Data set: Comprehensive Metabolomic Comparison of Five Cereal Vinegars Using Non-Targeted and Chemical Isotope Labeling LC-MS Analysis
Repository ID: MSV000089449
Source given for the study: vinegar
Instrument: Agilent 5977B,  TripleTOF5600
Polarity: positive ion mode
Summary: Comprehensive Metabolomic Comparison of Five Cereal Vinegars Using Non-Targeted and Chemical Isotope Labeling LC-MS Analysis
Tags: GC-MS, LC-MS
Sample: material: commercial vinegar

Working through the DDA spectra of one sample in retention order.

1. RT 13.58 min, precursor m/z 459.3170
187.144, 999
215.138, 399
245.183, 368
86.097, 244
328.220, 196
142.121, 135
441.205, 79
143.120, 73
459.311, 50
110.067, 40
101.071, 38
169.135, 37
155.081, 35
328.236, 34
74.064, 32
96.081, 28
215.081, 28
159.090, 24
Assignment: C22H43N4O6+; most likely C22H42N4O6 as [M+H]+. No structure assigned. Estimated probability 0.96.
Annotated peaks: 215.138 = C10H19N2O3+ | 187.144 = C9H19N2O2+ | 86.097 = C5H12N+

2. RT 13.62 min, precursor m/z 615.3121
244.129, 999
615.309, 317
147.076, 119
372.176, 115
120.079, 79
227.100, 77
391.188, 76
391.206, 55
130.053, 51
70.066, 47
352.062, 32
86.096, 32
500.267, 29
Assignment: C30H43N6O8+; most likely C30H42N6O8 as [M+H]+. No structure assigned. Estimated probability 0.96.
Candidates for C30H42N6O8 [M+H]+, with the chance of each: CCC(C)C(NC(=O)C1CCC(=O)N1)C(=O)NC(Cc1ccccc1)C(=O)N1CCCC1C(=O)NC(CCC(N)=O)C(=O)O (in silico), p=0.14 | none of these, p=0.86
Annotated peaks: 615.309 = precursor | 372.176 = C16H26N3O7+ | 244.129 = C10H18N3O4+ | 147.076 = C5H11N2O3+ | 70.066 = C4H8N+

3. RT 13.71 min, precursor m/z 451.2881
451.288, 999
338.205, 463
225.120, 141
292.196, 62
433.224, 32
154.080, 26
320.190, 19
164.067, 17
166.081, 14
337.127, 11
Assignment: C21H40N4NaO5+; most likely C21H40N4O5 as [M+Na]+. No structure assigned. Likely class: Polypeptides. Estimated probability 0.98.
Annotated peaks: 451.288 = precursor | 338.205 = C15H29N3NaO4+

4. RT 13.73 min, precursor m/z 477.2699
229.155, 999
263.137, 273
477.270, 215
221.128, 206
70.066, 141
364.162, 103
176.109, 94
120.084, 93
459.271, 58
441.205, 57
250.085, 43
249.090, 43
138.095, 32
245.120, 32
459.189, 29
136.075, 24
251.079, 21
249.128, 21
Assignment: C24H37N4O6+; most likely C24H36N4O6 as [M+H]+. No structure assigned. Estimated probability 0.97.
Annotated peaks: 477.270 = precursor | 364.162 = C18H24N2O6+• | 229.155 = C11H21N2O3+ | 221.128 = C12H17N2O2+ | 70.066 = C4H8N+

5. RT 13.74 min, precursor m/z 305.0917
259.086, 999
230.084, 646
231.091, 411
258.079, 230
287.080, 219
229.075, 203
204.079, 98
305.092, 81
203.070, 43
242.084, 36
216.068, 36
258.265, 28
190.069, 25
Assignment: C18H13N2O3+; most likely C18H12N2O3 as [M+H]+. No structure assigned. Estimated probability 0.97.
Annotated peaks: 305.092 = precursor | 287.080 = C18H11N2O2+ | 259.086 = C17H11N2O+ | 258.079 = C17H10N2O+• | 231.091 = C16H11N2+ | 230.084 = C16H10N2+•

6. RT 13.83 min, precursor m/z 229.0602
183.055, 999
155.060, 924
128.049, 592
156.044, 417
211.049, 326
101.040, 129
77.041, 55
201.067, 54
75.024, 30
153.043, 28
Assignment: C12H9N2O3+; most likely C12H8N2O3 as [M+H]+. No structure assigned. Estimated probability 1.00.
Annotated peaks: 201.067 = C11H9N2O2+ | 183.055 = C11H7N2O+ | 156.044 = C10H6NO+ | 155.060 = C10H7N2+ | 128.049 = C9H6N+

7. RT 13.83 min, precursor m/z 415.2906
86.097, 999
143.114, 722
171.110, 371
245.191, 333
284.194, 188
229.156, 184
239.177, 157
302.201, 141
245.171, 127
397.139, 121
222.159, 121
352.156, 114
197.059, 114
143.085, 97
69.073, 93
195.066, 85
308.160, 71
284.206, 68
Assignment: C20H39N4O5+; most likely C20H38N4O5 as [M+H]+. No structure assigned. Estimated probability 0.93.
Annotated peaks: 302.201 = C18H26N2O2+• | 245.191 = C17H25O+ | 239.177 = C13H23N2O2+ | 229.156 = C11H21N2O3+ | 197.059 = C13H9O2+ | 143.085 = C11H11+ | 86.097 = C5H12N+

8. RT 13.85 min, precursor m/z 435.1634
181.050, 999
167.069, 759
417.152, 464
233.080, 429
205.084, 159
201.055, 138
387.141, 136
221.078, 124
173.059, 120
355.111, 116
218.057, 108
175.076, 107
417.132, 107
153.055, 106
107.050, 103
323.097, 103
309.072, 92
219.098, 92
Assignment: C22H27O9+; most likely C22H26O9 as [M+H]+. No structure assigned. Estimated probability 0.94.
Candidates for C22H26O9 [M+H]+, with the chance of each: Ciwujiatone, COc1cc(C(=O)C2COC(c3cc(OC)c(O)c(OC)c3)C2CO)cc(OC)c1O, p=0.45 | COc1cc(C2OCC3C2COC3(O)c2cc(OC)c(O)c(OC)c2)cc(OC)c1O (in silico), p=0.03 | none of these, p=0.52
Annotated peaks: 417.152 = C22H25O8+ | 233.080 = C13H13O4+ | 218.057 = C12H10O4+• | 201.055 = C12H9O3+ | 181.050 = C9H9O4+ | 175.076 = C11H11O2+ | 153.055 = C8H9O3+ | 107.050 = C7H7O+

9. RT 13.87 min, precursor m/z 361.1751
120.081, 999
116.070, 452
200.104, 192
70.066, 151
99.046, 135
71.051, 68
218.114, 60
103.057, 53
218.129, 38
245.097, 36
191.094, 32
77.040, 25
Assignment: C19H25N2O5+; most likely C19H24N2O5 as [M+H]+. No structure assigned. Estimated probability 0.95.
Annotated peaks: 120.081 = C8H10N+ | 116.070 = C5H10NO2+ | 70.066 = C4H8N+

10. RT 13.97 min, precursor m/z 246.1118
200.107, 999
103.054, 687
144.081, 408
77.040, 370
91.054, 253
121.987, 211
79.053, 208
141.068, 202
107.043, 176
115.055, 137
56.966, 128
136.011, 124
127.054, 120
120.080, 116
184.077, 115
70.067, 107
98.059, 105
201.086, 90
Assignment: The ion is C14H16NO3+. Estimated probability 0.96.
Annotated peaks: 200.107 = C13H14NO+ | 184.077 = C12H10NO+ | 144.081 = C10H10N+ | 127.054 = C10H7+ | 115.055 = C9H7+ | 103.054 = C8H7+ | 91.054 = C7H7+ | 77.040 = C6H5+

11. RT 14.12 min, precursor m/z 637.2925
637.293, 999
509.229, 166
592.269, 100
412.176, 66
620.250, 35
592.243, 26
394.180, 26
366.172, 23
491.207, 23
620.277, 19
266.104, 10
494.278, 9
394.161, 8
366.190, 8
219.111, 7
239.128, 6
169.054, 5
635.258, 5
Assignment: C30H42N6NaO8+; most likely C30H42N6O8 as [M+Na]+. No structure assigned. This ion alone may not settle the call. Estimated probability 0.91.
Annotated peaks: 637.293 = precursor | 219.111 = C10H16N2NaO2+

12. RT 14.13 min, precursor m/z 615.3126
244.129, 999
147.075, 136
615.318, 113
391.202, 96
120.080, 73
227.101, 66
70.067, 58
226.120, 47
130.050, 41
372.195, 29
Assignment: C30H43N6O8+; most likely C30H42N6O8 as [M+H]+. No structure assigned. Estimated probability 0.97.
Candidates for C30H42N6O8 [M+H]+, with the chance of each: CCC(C)C(NC(=O)C1CCC(=O)N1)C(=O)NC(Cc1ccccc1)C(=O)N1CCCC1C(=O)NC(CCC(N)=O)C(=O)O (in silico), p=0.14 | none of these, p=0.86
Annotated peaks: 615.318 = precursor | 391.202 = C24H27N2O3+ | 244.129 = C10H18N3O4+ | 130.050 = C5H8NO3+ | 120.080 = C8H10N+

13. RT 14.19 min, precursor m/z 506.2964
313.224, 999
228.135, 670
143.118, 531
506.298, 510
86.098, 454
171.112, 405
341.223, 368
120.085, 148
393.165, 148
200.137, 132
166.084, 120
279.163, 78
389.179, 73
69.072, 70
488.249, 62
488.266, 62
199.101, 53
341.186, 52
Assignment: C25H40N5O6+; most likely C25H39N5O6 as [M+H]+. No structure assigned. Likely class: Polypeptides. Estimated probability 0.97.
Annotated peaks: 506.298 = precursor | 393.165 = C17H23N5O6+• | 341.223 = C21H29N2O2+ | 341.186 = C20H25N2O3+ | 313.224 = C15H29N4O3+ | 228.135 = C10H18N3O3+ | 171.112 = C8H15N2O2+ | 143.118 = C7H15N2O+

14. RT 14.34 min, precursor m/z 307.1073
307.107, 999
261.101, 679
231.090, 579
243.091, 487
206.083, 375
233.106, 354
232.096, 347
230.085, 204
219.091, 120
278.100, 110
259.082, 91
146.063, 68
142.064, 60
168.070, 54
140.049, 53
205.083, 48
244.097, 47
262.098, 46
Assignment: C18H15N2O3+; most likely C18H14N2O3 as [M+H]+. No structure assigned. Estimated probability 0.83.
Annotated peaks: 307.107 = precursor | 261.101 = C17H13N2O+ | 243.091 = C17H11N2+ | 230.085 = C16H10N2+• | 219.091 = C15H11N2+ | 206.083 = C14H10N2+• | 142.064 = C10H8N+ | 140.049 = C10H6N+

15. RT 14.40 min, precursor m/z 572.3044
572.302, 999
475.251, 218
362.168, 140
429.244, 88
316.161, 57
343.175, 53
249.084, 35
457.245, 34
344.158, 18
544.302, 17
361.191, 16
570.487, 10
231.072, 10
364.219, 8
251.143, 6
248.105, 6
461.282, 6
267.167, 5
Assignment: C27H43N5NaO7+; most likely C27H43N5O7 as [M+Na]+. No structure assigned. Estimated probability 0.98.
Annotated peaks: 572.302 = precursor | 475.251 = C22H36N4NaO6+

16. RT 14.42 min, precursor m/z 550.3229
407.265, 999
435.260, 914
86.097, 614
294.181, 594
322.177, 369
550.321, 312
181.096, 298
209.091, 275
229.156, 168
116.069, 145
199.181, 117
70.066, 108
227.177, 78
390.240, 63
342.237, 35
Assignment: C27H44N5O7+; most likely C27H43N5O7 as [M+H]+. No structure assigned. Estimated probability 0.93.
Candidates for C27H43N5O7 [M+H]+, with the chance of each: CCC(C)C(NC(=O)C1CCCN1C(=O)C1CCC(=O)N1)C(=O)NC(C(=O)N1CCCC1C(=O)O)C(C)CC (in silico), p=0.11 | none of these, p=0.89
Annotated peaks: 550.321 = precursor | 435.260 = C22H35N4O5+ | 407.265 = C21H35N4O4+ | 390.240 = C21H32N3O4+ | 322.177 = C16H24N3O4+ | 294.181 = C15H24N3O3+ | 229.156 = C11H21N2O3+ | 227.177 = C12H23N2O2+ | 199.181 = C11H23N2O+ | 86.097 = C5H12N+

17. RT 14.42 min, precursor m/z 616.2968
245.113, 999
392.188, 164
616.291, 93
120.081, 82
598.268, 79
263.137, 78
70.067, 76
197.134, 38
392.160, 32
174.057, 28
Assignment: C30H42N5O9+; most likely C30H41N5O9 as [M+H]+. No structure assigned. Estimated probability 0.95.
Candidates for C30H41N5O9 [M+H]+, with the chance of each: CCC(C)C(NC(=O)C1CCC(=O)N1)C(=O)NC(Cc1ccccc1)C(=O)N1CCCC1C(=O)NC(CCC(=O)O)C(=O)O (in silico), p=0.10 | CC(C)CC(NC(=O)C1CCC(=O)N1)C(=O)NC(Cc1ccccc1)C(=O)N1CCCC1C(=O)NC(CCC(=O)O)C(=O)O (in silico), p=0.03 | none of these, p=0.87
Annotated peaks: 392.188 = C24H26NO4+ | 245.113 = C10H17N2O5+ | 120.081 = C8H10N+

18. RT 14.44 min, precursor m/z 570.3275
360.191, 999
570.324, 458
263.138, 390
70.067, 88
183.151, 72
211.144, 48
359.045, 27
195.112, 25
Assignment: C30H44N5O6+; most likely C30H43N5O6 as [M+H]+. No structure assigned. Estimated probability 0.96.
Candidates for C30H43N5O6 [M+H]+, with the chance of each: CC(C)CC(N)C(=O)N1CCCC1C(=O)N1CCCC1C(=O)N1CCCC1C(=O)NC(Cc1ccccc1)C(=O)O, p=0.24 | CCC(C)C(NC(=O)C1CCCN1)C(=O)N1CCCC1C(=O)N1CCCC1C(=O)NC(Cc1ccccc1)C(=O)O (in silico), p=0.05 | CCC(C)C(N)C(=O)N1CCCC1C(=O)N1CCCC1C(=O)N1CCCC1C(=O)NC(Cc1ccccc1)C(=O)O (in silico), p=0.03 | none of these, p=0.68
Annotated peaks: 570.324 = precursor | 360.191 = C19H26N3O4+ | 211.144 = C11H19N2O2+ | 183.151 = C10H19N2O+

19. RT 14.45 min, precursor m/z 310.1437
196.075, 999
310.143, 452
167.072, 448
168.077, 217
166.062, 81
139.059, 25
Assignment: The ion is C19H20NO3+. Estimated probability 0.98.
Annotated peaks: 310.143 = precursor | 196.075 = C13H10NO+ | 167.072 = C12H9N+•

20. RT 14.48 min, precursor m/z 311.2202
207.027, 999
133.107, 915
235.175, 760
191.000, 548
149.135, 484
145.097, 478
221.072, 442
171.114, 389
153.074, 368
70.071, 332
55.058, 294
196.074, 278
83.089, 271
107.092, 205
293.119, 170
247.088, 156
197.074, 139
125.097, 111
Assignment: Not annotated.

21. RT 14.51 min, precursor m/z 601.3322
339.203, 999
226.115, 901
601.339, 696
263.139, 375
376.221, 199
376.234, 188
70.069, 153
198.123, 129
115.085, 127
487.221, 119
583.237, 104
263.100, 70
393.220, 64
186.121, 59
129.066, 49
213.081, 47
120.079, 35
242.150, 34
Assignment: C30H45N6O7+; most likely C30H44N6O7 as [M+H]+. No structure assigned. Estimated probability 0.95.
Annotated peaks: 601.339 = precursor | 487.221 = C24H31N4O7+ | 376.221 = C15H30N5O6+ | 339.203 = C16H27N4O4+ | 263.139 = C14H19N2O3+ | 226.115 = C5H16N5O5+ | 198.123 = C7H14N6O+• | 129.066 = C5H9N2O2+

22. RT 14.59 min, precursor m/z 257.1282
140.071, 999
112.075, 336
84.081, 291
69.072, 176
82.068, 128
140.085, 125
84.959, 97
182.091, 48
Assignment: The ion is C15H17N2O2+. Estimated probability 1.00.
Annotated peaks: 140.071 = C7H10NO2+ | 112.075 = C6H10NO+ | 84.081 = C5H10N+

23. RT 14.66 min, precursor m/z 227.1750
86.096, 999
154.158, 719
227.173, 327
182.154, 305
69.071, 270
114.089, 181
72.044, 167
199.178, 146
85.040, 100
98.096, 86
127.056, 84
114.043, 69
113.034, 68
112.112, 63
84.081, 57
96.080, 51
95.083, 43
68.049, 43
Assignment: The ion is C12H23N2O2+. Estimated probability 1.00.
Annotated peaks: 227.173 = precursor | 182.154 = C11H20NO+ | 154.158 = C10H20N+ | 113.034 = C4H5N2O2+ | 112.112 = C7H14N+ | 98.096 = C6H12N+ | 86.096 = C5H12N+ | 85.040 = C3H5N2O+ | 84.081 = C5H10N+ | 72.044 = C3H6NO+ | 69.071 = C5H9+ | 68.049 = C4H6N+

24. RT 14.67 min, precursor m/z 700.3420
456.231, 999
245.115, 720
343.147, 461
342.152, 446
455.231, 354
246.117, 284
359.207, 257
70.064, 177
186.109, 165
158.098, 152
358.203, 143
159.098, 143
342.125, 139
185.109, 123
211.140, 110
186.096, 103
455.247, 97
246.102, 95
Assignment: Ion C38H44F2N7O4+; neutral C38H43F2N7O4, RDBE 20; structure open.
Annotated peaks: 211.140 = C6H19N4O4+ | 186.096 = C9H12F2N2+• | 70.064 = C4H8N+

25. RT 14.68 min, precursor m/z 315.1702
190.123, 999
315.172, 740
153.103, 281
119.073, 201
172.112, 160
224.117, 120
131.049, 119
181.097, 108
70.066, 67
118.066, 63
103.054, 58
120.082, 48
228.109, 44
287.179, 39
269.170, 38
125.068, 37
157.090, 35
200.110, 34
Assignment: C18H23N2O3+; most likely C18H22N2O3 as [M+H]+. No structure assigned. Estimated probability 0.80.
Annotated peaks: 315.172 = precursor | 224.117 = C11H16N2O3+• | 190.123 = C12H16NO+ | 181.097 = C9H13N2O2+ | 172.112 = C12H14N+ | 153.103 = C8H13N2O+ | 131.049 = C9H7O+ | 119.073 = C8H9N+• | 118.066 = C8H8N+ | 103.054 = C8H7+ | 70.066 = C4H8N+

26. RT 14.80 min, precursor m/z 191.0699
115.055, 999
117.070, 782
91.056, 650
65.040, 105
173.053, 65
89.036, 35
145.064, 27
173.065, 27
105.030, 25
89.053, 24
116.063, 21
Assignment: The ion is C11H11O3+. This ion alone may not settle the call. Estimated probability 0.94.
Annotated peaks: 117.070 = C9H9+ | 115.055 = C9H7+

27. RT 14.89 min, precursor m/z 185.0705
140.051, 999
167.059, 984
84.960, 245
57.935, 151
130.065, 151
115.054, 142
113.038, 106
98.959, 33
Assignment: C11H9N2O+; most likely C11H8N2O as [M+H]+. No structure assigned. Estimated probability 0.96.
Candidates for C11H8N2O [M+H]+, with the chance of each: Oc1nccc2c1[nH]c1ccccc12, p=0.05 | 2,9-dihydropyrido[3,4-b]indol-3-one, O=c1cc2c(c[nH]1)[nH]c1ccccc12, p=0.04 | 2,5-dihydropyrido[4,3-b]indol-1-one, O=c1[nH]ccc2[nH]c3ccccc3c12, p=0.03 | none of these, p=0.88
Annotated peaks: 140.051 = C10H6N+ | 130.065 = C9H8N+ | 115.054 = C9H7+ | 113.038 = C9H5+

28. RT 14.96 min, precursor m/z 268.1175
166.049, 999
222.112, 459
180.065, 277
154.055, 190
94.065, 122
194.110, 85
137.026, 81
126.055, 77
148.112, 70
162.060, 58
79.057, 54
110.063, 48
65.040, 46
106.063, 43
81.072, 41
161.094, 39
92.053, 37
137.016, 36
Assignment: C13H18NO5+; most likely C13H17NO5 as [M+H]+. No structure assigned. Estimated probability 0.93.
Annotated peaks: 222.112 = C12H16NO3+ | 180.065 = C9H10NO3+ | 166.049 = C8H8NO3+ | 148.112 = C10H14N+ | 126.055 = C6H8NO2+ | 94.065 = C6H8N+

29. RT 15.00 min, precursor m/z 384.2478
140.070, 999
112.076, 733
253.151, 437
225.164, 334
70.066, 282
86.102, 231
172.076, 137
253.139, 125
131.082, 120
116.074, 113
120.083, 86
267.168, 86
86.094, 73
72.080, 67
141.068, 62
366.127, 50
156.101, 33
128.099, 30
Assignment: C19H34N3O5+; most likely C19H33N3O5 as [M+H]+. No structure assigned. Estimated probability 0.91.
Annotated peaks: 225.164 = C17H21+ | 172.076 = C11H10NO+ | 140.070 = C7H10NO2+ | 131.082 = C5H11N2O2+ | 112.076 = C6H10NO+ | 72.080 = C4H10N+ | 70.066 = C4H8N+
